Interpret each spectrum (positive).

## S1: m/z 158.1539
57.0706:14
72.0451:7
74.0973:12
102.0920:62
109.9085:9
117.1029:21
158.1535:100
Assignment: Main product ions: 102.0920 C5H12NO+, 74.0973 C4H12N+, 72.0451 C3H6NO+, 57.0706 C4H9+. Likely formula C9H19NO ([M+H]+, ion C9H20NO+). (p = 0.96). Eluted at 721 s. Collision energy 30.
Possible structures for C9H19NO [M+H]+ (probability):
9% isovaleryl diethylamide, CCN(CC)C(=O)CC(C)C
4% N,N-diethylpentanamide, CCCCC(=O)N(CC)CC
3% N-(2-methylpropyl)pentanamide, CCCCC(=O)NCC(C)C
84% other

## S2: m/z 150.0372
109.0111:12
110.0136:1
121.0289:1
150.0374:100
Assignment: The ion is C8H8NS+. (p = 1.00). Eluted at 720 s. Collision energy 30.

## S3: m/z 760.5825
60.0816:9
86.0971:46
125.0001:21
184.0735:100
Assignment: phosphatidylcholine; PC 34:1; C42H82NO8P; [M+H]+. Only the total of carbons and double bonds is known. Eluted at 717 s. Collision energy 30.

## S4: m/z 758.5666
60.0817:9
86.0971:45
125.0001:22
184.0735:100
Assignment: Peaks explained: 184.0735 C5H15NO4P+, 125.0001 C2H6O4P+, 86.0971 C5H12N+, 60.0817 C3H10N+. Fragments are those of a phosphatidylcholine. Mass fits PC 34:2, C42H80NO8P, as [M+H]+. Sum composition; the individual chains are not resolved. Eluted at 720 s. Collision energy 30.

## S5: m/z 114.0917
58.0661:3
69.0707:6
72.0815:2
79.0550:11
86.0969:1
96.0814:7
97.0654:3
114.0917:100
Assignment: The ion is C6H12NO+. (p = 1.00). Eluted at 717 s. Collision energy 30.

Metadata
Organism or sample type: Homo sapiens
Instrument: Thermo Q Exactive Orbitrap
This injection: time: 24 h; method: positive mode, reversed phase; strain: 5637 bladder cancer cell line; material: cultured cells; treatment: Hypoxia plus glucose restriction; chromatography: Reversed phase; Acquity UPLC HSS T3 (150 x 2.1mm,1.8um)
Title: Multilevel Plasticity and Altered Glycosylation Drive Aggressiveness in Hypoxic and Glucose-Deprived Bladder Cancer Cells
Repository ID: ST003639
